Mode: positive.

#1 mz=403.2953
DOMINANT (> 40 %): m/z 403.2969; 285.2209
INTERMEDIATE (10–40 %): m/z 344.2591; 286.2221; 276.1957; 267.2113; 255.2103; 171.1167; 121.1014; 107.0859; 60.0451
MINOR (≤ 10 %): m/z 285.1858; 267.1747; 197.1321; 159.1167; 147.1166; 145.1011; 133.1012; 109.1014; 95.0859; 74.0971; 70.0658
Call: Composition C24H39N2O3+; not identified further. Another ion of the same compound would help confirm this. Retention time: 190 s.

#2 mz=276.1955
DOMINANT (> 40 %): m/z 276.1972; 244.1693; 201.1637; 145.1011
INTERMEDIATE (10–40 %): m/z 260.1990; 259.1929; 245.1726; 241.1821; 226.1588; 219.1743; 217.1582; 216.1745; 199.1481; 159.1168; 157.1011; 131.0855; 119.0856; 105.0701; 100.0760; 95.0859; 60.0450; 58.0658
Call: Composition C17H26NO2+; not identified further. Retention time: 193 s.

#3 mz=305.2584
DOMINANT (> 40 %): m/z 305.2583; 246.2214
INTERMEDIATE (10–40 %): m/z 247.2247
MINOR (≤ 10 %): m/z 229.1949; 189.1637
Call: C19H33N2O+; most likely C19H32N2O as [M+H]+. No structure assigned. Retention time: 195 s.

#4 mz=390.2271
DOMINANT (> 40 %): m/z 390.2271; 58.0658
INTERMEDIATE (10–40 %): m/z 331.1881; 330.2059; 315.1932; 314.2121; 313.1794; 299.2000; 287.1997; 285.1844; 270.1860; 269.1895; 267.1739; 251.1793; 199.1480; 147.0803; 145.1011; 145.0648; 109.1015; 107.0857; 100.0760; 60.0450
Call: Composition C22H32NO5+; not identified further. Retention time: 191 s.

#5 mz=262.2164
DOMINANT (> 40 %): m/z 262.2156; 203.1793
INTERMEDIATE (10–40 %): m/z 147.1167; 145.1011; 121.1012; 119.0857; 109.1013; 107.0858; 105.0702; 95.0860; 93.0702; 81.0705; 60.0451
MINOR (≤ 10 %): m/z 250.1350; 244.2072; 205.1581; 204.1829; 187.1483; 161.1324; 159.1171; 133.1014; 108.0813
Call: Composition C17H28NO+; not identified further. Retention time: 191 s.

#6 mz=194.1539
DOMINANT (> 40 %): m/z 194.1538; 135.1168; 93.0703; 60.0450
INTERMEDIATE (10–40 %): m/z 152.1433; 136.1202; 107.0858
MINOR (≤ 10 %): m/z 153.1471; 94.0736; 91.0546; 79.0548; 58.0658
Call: Composition C12H20NO+; not identified further. Retention time: 192 s.

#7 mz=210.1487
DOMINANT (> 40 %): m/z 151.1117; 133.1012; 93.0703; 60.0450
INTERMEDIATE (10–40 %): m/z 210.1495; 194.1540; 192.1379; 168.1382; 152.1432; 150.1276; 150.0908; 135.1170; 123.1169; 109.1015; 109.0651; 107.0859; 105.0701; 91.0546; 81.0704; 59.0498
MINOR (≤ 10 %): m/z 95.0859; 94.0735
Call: Composition C12H20NO2+; not identified further. Retention time: 192 s.

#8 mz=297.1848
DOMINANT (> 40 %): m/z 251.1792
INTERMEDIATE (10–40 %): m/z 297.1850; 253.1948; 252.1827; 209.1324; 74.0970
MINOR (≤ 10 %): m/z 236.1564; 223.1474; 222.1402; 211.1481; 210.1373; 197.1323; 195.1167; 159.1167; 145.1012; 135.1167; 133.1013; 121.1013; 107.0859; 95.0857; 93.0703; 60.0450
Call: Composition C20H25O2+; not identified further. Retention time: 193 s.

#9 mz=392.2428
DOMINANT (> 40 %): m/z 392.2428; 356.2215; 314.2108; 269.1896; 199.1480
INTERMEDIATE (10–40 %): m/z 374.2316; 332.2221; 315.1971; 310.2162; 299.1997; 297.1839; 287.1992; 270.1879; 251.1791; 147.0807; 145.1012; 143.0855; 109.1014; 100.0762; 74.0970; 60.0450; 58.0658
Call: Composition C22H34NO5+; not identified further. Retention time: 190 s.

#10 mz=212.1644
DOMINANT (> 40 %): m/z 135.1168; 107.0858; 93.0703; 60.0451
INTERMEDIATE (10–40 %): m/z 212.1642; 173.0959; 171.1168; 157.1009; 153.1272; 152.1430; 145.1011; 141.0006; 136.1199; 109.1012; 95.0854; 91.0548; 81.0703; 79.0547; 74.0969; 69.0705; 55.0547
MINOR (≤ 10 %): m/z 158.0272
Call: Composition C12H22NO2+; not identified further. Retention time: 188 s.

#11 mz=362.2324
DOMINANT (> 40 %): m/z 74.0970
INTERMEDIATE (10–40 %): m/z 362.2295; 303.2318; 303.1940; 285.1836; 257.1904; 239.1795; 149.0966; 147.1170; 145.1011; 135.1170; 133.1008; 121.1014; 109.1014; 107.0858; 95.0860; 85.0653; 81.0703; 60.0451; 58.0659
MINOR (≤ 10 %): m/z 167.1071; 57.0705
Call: Composition C21H32NO4+; not identified further. Retention time: 195 s.

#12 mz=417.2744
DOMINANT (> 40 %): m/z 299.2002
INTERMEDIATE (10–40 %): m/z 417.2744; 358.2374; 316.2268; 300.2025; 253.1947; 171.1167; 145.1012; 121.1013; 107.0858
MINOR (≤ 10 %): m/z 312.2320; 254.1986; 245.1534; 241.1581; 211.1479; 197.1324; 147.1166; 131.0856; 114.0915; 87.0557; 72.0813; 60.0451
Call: Composition C24H37N2O4+; not identified further. Another ion of the same compound would help confirm this. Retention time: 190 s.

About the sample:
Source given for the study: environmental samples
Acquired on: Q Exactive HF
Preparation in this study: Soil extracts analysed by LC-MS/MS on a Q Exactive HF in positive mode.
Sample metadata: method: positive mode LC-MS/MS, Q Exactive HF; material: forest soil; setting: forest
Title: Tuebingen Forest Soil Meta-Metabolome
Tags: Soil, Meta-Metabolome
Accession: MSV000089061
